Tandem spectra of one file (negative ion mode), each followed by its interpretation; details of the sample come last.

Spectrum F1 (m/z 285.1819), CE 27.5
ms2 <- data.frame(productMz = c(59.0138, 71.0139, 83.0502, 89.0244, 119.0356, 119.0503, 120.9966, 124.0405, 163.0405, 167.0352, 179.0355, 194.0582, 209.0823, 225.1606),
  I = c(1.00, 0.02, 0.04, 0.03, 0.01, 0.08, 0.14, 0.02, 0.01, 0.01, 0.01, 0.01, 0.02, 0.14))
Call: Composition C14H25N2O4-; not identified further.
Possible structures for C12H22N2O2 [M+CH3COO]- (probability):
  1,8-diazacyclotetradecane-2,7-dione, O=C1CCCCC(=O)NCCCCCCN1, p=22%
  something else, p=78%
Peak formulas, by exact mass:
  m/z 225.1606 C12H21N2O2- loss of C2H4O2
  m/z 119.0503 C8H7O-
  m/z 59.0138 C2H3O2-

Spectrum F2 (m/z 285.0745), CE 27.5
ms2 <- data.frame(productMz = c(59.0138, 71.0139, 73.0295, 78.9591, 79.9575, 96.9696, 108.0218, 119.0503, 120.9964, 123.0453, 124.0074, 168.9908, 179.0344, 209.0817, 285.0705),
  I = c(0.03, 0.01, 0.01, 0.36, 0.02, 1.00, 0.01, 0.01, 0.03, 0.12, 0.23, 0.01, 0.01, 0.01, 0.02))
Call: Ion C9H18O8P-, likely [M-H]- of C9H19O8P; structure open. Likely class: Organooxygen compounds.
Peak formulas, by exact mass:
  m/z 123.0453 C7H7O2-
  m/z 96.9696 H2O4P-
  m/z 78.9591 O3P-

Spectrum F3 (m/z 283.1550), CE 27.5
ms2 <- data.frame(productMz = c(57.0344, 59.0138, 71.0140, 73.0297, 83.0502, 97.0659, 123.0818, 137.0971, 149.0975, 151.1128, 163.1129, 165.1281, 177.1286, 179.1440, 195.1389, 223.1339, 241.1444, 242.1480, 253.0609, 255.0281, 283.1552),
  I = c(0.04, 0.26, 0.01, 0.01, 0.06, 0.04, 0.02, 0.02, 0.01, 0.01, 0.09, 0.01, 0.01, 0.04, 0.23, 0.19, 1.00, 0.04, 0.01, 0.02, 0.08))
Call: Composition C15H23O5-; not identified further.
Peak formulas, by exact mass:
  m/z 283.1552 C15H23O5- precursor
  m/z 241.1444 C13H21O4- loss of C2H2O
  m/z 223.1339 C13H19O3- loss of C2H4O2
  m/z 195.1389 C12H19O2- loss of C3H4O3
  m/z 179.1440 C12H19O-
  m/z 163.1129 C11H15O-
  m/z 83.0502 C5H7O-
  m/z 59.0138 C2H3O2-

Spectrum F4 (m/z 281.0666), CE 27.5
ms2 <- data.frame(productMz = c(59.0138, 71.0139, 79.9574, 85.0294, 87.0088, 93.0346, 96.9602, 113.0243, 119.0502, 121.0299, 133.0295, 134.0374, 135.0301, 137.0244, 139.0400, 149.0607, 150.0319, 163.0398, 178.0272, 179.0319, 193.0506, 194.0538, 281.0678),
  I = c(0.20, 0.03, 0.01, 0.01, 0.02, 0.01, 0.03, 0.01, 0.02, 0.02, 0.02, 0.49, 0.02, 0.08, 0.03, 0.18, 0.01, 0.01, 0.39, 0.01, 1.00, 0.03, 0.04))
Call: Ion C13H13O7-, likely [M-H]- of C13H14O7; structure open. Likely class: Cinnamic acids and derivatives.
Peak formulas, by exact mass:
  m/z 281.0678 C13H13O7- precursor
  m/z 193.0506 C10H9O4- loss of C3H4O3
  m/z 178.0272 C9H6O4-•
  m/z 149.0607 C9H9O2-
  m/z 137.0244 C7H5O3-
  m/z 134.0374 C8H6O2-•
  m/z 59.0138 C2H3O2-

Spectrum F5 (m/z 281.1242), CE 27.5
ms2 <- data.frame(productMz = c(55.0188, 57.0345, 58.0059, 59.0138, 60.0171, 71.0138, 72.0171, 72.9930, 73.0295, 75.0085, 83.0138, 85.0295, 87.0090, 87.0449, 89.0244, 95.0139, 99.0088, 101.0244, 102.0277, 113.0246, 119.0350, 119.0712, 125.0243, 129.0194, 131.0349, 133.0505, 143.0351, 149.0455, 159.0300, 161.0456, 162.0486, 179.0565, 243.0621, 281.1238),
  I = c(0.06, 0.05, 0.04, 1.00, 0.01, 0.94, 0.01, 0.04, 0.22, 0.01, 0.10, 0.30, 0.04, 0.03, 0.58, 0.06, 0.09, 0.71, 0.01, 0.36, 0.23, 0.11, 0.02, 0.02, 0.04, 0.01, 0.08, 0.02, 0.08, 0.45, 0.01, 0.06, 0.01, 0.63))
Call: Composition C11H21O8-; not identified further.
Peak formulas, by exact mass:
  m/z 281.1238 C11H21O8- precursor
  m/z 179.0565 C6H11O6-
  m/z 161.0456 C6H9O5-
  m/z 143.0351 C6H7O4-
  m/z 119.0712 C5H11O3-
  m/z 119.0350 C4H7O4-
  m/z 113.0246 C5H5O3-
  m/z 101.0244 C4H5O3-
  m/z 99.0088 C4H3O3-
  m/z 95.0139 C5H3O2-
  m/z 89.0244 C3H5O3-
  m/z 87.0090 C3H3O3-
  m/z 85.0295 C4H5O2-
  m/z 83.0138 C4H3O2-
  m/z 73.0295 C3H5O2-
  m/z 71.0138 C3H3O2-
  m/z 59.0138 C2H3O2-
  m/z 57.0345 C3H5O-
  m/z 55.0188 C3H3O-

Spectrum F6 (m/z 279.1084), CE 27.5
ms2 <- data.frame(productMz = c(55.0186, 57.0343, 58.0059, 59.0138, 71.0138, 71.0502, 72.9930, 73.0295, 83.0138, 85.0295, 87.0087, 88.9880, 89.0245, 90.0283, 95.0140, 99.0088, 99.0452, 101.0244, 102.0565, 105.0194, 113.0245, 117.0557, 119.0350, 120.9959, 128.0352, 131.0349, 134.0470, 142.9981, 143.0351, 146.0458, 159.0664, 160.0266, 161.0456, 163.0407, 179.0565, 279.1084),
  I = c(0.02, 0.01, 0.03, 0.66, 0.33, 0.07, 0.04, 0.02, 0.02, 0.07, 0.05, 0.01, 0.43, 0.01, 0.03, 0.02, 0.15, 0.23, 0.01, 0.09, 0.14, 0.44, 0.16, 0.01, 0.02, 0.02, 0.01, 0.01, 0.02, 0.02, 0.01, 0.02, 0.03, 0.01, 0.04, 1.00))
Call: Ion C11H19O8-, likely [M-H]- of C11H20O8; structure open.
Peak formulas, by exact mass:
  m/z 279.1084 C11H19O8- precursor
  m/z 179.0565 C6H11O6-
  m/z 161.0456 C6H9O5-
  m/z 119.0350 C4H7O4-
  m/z 117.0557 C5H9O3-
  m/z 113.0245 C5H5O3-
  m/z 105.0194 C3H5O4-
  m/z 101.0244 C4H5O3-
  m/z 99.0452 C5H7O2-
  m/z 95.0140 C5H3O2-
  m/z 89.0245 C3H5O3-
  m/z 87.0087 C3H3O3-
  m/z 85.0295 C4H5O2-
  m/z 72.9930 C2HO3-
  m/z 71.0502 C4H7O-
  m/z 71.0138 C3H3O2-
  m/z 59.0138 C2H3O2-

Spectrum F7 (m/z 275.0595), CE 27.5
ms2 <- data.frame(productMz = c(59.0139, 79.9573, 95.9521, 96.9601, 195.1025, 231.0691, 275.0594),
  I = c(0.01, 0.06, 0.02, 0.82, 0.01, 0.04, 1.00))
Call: Ion C11H15O6S-, likely [M-H]- of C11H16O6S; structure open.
Possible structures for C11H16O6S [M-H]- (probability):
  CC(C)c1cc(CO)c(O)c(COS(=O)(=O)O)c1, p=11%
  {[4-(4-hydroxy-3-methoxyphenyl)butan-2-yl]oxy}sulfonic acid, COc1cc(CCC(C)OS(=O)(=O)O)ccc1O, p=6%
  something else, p=83%
Peak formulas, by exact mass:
  m/z 275.0594 C11H15O6S- precursor
  m/z 96.9601 HO4S-

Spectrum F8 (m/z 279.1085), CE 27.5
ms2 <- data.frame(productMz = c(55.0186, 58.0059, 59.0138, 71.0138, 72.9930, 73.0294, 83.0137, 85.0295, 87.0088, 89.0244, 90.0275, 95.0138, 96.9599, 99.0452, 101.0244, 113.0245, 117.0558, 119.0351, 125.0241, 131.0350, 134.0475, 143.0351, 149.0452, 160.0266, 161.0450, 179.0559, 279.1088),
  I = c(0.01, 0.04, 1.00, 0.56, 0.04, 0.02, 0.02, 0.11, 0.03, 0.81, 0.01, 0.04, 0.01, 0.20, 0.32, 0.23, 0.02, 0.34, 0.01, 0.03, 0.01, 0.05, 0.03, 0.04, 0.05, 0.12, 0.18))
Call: Ion C11H19O8-, likely [M-H]- of C11H20O8; structure open.
Peak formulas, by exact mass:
  m/z 279.1088 C11H19O8- precursor
  m/z 179.0559 C6H11O6-
  m/z 161.0450 C6H9O5-
  m/z 143.0351 C6H7O4-
  m/z 119.0351 C4H7O4-
  m/z 113.0245 C5H5O3-
  m/z 101.0244 C4H5O3-
  m/z 99.0452 C5H7O2-
  m/z 95.0138 C5H3O2-
  m/z 89.0244 C3H5O3-
  m/z 85.0295 C4H5O2-
  m/z 72.9930 C2HO3-
  m/z 71.0138 C3H3O2-
  m/z 59.0138 C2H3O2-

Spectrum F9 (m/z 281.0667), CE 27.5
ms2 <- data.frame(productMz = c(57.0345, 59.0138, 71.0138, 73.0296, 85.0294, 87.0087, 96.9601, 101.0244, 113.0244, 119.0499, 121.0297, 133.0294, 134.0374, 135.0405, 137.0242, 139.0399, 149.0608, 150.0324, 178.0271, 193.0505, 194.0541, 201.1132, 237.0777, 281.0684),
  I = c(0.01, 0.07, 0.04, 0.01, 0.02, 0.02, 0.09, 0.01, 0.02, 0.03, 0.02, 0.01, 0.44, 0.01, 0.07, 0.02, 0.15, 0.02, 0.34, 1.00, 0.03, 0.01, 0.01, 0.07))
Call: Ion C13H13O7-, likely [M-H]- of C13H14O7; structure open. Likely class: Cinnamic acids and derivatives.
Peak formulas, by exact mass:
  m/z 281.0684 C13H13O7- precursor
  m/z 193.0505 C10H9O4- loss of C3H4O3
  m/z 178.0271 C9H6O4-•
  m/z 149.0608 C9H9O2-
  m/z 137.0242 C7H5O3-
  m/z 134.0374 C8H6O2-•
  m/z 59.0138 C2H3O2-

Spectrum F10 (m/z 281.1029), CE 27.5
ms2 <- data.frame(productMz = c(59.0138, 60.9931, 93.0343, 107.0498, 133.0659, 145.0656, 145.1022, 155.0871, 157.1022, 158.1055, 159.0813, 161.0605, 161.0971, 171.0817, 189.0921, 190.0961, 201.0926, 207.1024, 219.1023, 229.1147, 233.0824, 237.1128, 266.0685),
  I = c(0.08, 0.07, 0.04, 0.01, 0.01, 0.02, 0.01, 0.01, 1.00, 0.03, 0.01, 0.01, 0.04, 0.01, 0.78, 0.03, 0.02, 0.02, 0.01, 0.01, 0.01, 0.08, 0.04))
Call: Ion C14H17O6-, likely [M-H]- of C14H18O6; structure open.
Peak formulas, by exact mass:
  m/z 189.0921 C12H13O2- loss of C2H4O4
  m/z 157.1022 C12H13-
  m/z 93.0343 C6H5O-
  m/z 60.9931 CHO3-
  m/z 59.0138 C2H3O2-

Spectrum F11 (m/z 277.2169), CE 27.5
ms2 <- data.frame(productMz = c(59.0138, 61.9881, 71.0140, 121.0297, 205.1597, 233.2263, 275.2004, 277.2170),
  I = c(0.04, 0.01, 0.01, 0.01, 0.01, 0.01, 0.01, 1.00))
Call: Composition C18H29O2-; not identified further. Likely class: Fatty Acyls.
Peak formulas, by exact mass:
  m/z 277.2170 C18H29O2- precursor
  m/z 205.1597 C14H21O- loss of C4H8O
  m/z 121.0297 C7H5O2-
  m/z 71.0140 C3H3O2-
  m/z 59.0138 C2H3O2-

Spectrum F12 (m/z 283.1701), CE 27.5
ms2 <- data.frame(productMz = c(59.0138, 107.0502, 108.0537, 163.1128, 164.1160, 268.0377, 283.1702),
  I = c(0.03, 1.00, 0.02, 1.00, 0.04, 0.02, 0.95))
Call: Ion C19H23O2-, likely [M-H]- of C19H24O2; structure open. Likely class: Benzene and substituted derivatives.
Possible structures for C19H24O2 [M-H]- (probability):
  Cc1ccc(O)c(Cc2cc(C)cc(C(C)(C)C)c2O)c1, p=39%
  3-butyl-2-[(2-hydroxy-5-methylphenyl)methyl]-4-methylphenol, CCCCc1c(C)ccc(O)c1Cc1cc(C)ccc1O, p=3%
  something else, p=58%
Peak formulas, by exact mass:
  m/z 283.1702 C19H23O2- precursor
  m/z 163.1128 C11H15O-
  m/z 107.0502 C7H7O-

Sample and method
Source given for the study: Melia azedarach
MS platform: Q Exactive
Dataset: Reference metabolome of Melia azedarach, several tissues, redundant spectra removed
